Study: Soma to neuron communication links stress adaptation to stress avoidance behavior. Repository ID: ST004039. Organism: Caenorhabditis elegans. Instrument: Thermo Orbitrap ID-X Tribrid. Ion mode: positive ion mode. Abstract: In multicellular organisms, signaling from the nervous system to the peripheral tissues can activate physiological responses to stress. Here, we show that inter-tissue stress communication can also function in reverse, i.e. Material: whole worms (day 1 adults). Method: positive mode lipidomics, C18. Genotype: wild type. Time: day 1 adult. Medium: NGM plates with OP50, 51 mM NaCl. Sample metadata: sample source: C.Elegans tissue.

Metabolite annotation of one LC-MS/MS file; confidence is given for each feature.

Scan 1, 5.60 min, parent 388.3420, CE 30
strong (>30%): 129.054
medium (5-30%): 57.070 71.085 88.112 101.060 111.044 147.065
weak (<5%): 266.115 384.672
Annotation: Ion formula C22H46NO4+; adduct and structure open. Class: Fatty Acyls. Confidence 1.00.
Peak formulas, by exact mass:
57.070: C4H9+
71.085: C5H11+
101.060: C5H9O2+
111.044: C6H7O2+
129.054: C6H9O3+
147.065: C6H11O4+

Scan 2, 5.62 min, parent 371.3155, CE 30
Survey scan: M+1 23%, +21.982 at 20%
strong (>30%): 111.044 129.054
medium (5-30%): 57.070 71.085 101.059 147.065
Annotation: Neutral formula C22H42O4 ([M+H]+); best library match Di(2-ethylhexyl) adipate, SMILES CCCCC(CC)COC(=O)CCCCC(=O)OCC(CC)CCCC.
Peak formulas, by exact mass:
57.070: C4H9+ (*CCCC)
71.085: C5H11+
101.059: C5H9O2+
111.044: C6H7O2+
129.054: C6H9O3+
147.065: C6H11O4+

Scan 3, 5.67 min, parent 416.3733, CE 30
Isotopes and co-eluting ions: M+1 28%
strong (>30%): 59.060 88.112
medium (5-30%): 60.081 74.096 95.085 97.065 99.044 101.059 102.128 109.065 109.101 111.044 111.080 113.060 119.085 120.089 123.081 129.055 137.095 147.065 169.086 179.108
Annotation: Ion formula C24H50NO4+; adduct and structure open. Confidence 0.93.
Peak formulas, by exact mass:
95.085: C7H11+
97.065: C6H9O+
99.044: C5H7O2+
101.059: C5H9O2+
109.065: C7H9O+
109.101: C8H13+
111.044: C6H7O2+
111.080: C7H11O+
113.060: C6H9O2+
119.085: C9H11+
123.081: C8H11O+
129.055: C6H9O3+
137.095: C9H13O+
147.065: C6H11O4+
169.086: C9H13O3+

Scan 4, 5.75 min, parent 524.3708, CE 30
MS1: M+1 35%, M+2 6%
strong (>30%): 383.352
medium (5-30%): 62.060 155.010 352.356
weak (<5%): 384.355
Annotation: [M+H]+ of LPE 21:0, C26H54NO7P (rule-based lipid annotation). The spectrum gives chain length, not branching or attachment site.
Peak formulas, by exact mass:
62.060: C2H8NO+
155.010: C3H8O5P+
352.356: C23H46NO+
383.352: C24H47O3+

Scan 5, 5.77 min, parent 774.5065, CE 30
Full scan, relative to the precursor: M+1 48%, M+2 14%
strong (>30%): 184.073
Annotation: Ion C44H73NO8P+, likely [M+H]+ of C44H72NO8P; structure open. Class: Glycerophospholipids. Confidence 0.99.
Peak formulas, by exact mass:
184.073: C5H15NO4P+

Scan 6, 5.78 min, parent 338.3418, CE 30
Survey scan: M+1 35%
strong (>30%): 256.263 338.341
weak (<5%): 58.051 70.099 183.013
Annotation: Ion formula C22H44NO+; adduct and structure open. Confidence 0.90.
Peak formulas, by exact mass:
256.263: C16H34NO+ loss of C6H10
338.341: C22H44NO+ (precursor)
Ranked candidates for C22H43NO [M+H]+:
N-cyclohexylhexadecanamide, CCCCCCCCCCCCCCCC(=O)NC1CCCCC1: 0.18
other: 0.82

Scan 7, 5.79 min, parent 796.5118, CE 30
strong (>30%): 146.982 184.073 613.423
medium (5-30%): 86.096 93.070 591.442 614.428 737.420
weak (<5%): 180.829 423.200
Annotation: Ion C43H75NO10P+, likely [M+H]+ of C43H74NO10P; structure open. Class: Glycerophospholipids. Confidence 0.94.
Peak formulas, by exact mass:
86.096: C5H12N+
93.070: C7H9+
184.073: C5H15NO4P+

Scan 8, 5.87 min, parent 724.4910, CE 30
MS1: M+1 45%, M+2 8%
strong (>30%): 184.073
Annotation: Ion C40H71NO8P+, likely [M+H]+ of C40H70NO8P; structure open. Class: Glycerophospholipids. Confidence 0.98.
Peak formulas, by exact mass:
184.073: C5H15NO4P+

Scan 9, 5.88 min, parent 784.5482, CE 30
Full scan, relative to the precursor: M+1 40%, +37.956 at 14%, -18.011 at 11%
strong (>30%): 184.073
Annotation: Best ion formula, uncertain: C43H79NO9P+.
Peak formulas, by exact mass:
184.073: C5H15NO4P+

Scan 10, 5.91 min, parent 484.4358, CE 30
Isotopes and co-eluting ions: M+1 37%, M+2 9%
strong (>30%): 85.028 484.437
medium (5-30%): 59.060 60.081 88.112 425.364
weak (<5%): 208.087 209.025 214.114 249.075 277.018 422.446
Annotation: CAR 22:0, C29H57NO4, [M+H]+; acylcarnitine by its class-specific fragments.
Peak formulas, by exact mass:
60.081: C3H10N+
85.028: C4H5O2+
88.112: C5H14N+
484.437: C29H58NO4+ (precursor)

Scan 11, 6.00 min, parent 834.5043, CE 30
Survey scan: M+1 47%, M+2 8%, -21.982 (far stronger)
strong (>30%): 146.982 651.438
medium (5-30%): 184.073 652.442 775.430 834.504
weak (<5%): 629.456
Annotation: Best ion formula, uncertain: C47H74NNaO8P+.
Peak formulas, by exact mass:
146.982: C2H5NaO4P+
629.456: C42H61O4+
775.430: C44H65NaO8P+ loss of C3H9N
834.504: C47H74NNaO8P+ (precursor)

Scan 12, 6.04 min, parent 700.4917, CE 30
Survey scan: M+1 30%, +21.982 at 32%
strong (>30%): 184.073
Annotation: Level 3: PC 30:3 | C38H70NO8P | [M+H]+. Only the total of carbons and double bonds is known.
Peak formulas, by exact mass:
184.073: C5H15NO4P+

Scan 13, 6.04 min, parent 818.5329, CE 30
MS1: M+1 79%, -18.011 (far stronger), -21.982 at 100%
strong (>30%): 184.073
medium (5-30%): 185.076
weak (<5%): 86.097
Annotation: Lipid PC 38:8;O (C46H76NO9P, [M+H]+); chains and positions are not fixed. Confidence 0.94.
Peak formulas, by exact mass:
86.097: C5H12N+
184.073: C5H15NO4P+

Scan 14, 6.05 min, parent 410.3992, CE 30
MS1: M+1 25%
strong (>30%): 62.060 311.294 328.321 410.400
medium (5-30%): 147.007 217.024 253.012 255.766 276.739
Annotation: NAE 24:1, C26H51NO2, [M+H]+; N-acylethanolamine by its class-specific fragments. Double-bond position and branching are not determined.
Peak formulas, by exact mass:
62.060: C2H8NO+
311.294: C20H39O2+ loss of C6H13N
328.321: C20H42NO2+ loss of C6H10
410.400: C26H52NO2+ (precursor)

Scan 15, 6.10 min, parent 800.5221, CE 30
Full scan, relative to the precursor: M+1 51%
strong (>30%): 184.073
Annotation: Ion C46H75NO8P+, likely [M+H]+ of C46H74NO8P; structure open. Class: Glycerophospholipids. Confidence 0.96.
Peak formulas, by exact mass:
184.073: C5H15NO4P+

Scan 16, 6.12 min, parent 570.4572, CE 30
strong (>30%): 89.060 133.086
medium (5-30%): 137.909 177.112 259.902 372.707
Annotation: Ion C29H64NO9+, likely [M+NH4]+ of C29H60O9; structure open. Class: Organooxygen compounds. Confidence 0.91.
Peak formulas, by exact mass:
89.060: C4H9O2+
133.086: C6H13O3+
177.112: C8H17O4+
Ranked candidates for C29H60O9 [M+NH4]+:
CCCCCCCCCCCC(C)OCCOCCOCCOCCOCCOCCOCCOCCO: 0.26
CCCCCCCCCCCCCOCCOCCOCCOCCOCCOCCOCCOCCO: 0.14
CCCCCCCCCCC(CC)OCCOCCOCCOCCOCCOCCOCCOCCO (in silico): 0.04
CCCCCCC(CCCCCC)OCCOCCOCCOCCOCCOCCOCCOCCO (in silico): 0.03
other: 0.53

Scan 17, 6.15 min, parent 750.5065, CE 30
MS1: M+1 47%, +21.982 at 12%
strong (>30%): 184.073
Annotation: Ion C42H73NO8P+, likely [M+H]+ of C42H72NO8P; structure open. Confidence 0.94.
Peak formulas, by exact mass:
184.073: C5H15NO4P+

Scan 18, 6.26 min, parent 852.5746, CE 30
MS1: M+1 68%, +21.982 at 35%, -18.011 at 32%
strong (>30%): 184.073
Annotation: Ion formula C47H83NO10P+; adduct and structure open. Confidence 0.98.
Peak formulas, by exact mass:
184.073: C5H15NO4P+

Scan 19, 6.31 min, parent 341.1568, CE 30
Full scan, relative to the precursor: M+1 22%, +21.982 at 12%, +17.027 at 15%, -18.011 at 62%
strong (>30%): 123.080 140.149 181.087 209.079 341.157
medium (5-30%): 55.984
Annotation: No confident match or formula.

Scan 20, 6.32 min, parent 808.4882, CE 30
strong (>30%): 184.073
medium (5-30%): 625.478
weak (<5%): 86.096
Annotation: Ion formula C45H72NNaO8P+; adduct and structure open. Class: Glycerophospholipids. Another ion of the same compound would help confirm this. Confidence 0.97.
Peak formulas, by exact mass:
86.096: C5H12N+

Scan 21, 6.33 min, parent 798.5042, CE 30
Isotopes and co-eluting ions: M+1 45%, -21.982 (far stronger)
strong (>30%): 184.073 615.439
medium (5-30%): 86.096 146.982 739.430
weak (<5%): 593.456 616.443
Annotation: Ion formula C44H74NNaO8P+; adduct and structure open. Confidence 0.97.
Peak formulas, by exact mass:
86.096: C5H12N+
146.982: C2H5NaO4P+
593.456: C39H61O4+
739.430: C41H65NaO8P+ loss of C3H9N

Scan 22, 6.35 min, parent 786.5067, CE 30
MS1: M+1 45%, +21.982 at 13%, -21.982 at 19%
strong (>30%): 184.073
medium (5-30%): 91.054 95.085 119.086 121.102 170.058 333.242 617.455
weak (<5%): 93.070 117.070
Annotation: Ion formula C45H73NO8P+; adduct and structure open. Confidence 1.00.
Peak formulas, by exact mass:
91.054: C7H7+
93.070: C7H9+
95.085: C7H11+
117.070: C9H9+
119.086: C9H11+
121.102: C9H13+
170.058: C4H13NO4P+
184.073: C5H15NO4P+
333.242: C21H33O3+

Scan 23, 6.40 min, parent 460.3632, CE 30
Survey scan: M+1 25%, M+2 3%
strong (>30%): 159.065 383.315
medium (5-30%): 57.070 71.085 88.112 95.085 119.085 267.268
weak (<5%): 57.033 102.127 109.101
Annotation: Ion formula C25H50NO6+; adduct and structure open. Class: Glycerolipids. Confidence 0.99.
Peak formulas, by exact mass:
57.033: C3H5O+
57.070: C4H9+
71.085: C5H11+
95.085: C7H11+
109.101: C8H13+
119.085: C9H11+
159.065: C7H11O4+
267.268: C18H35O+
383.315: C23H43O4+ loss of C2H7NO2

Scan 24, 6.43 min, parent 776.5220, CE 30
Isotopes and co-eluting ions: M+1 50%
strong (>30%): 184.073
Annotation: Ion C44H75NO8P+, likely [M+H]+ of C44H74NO8P; structure open. Class: Glycerophospholipids. Confidence 0.98.
Peak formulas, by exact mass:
184.073: C5H15NO4P+

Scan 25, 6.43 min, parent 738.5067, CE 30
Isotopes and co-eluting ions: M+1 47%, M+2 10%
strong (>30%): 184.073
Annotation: Ion C41H73NO8P+, likely [M+H]+ of C41H72NO8P; structure open. Class: Glycerophospholipids. Confidence 0.99.
Peak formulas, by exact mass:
184.073: C5H15NO4P+
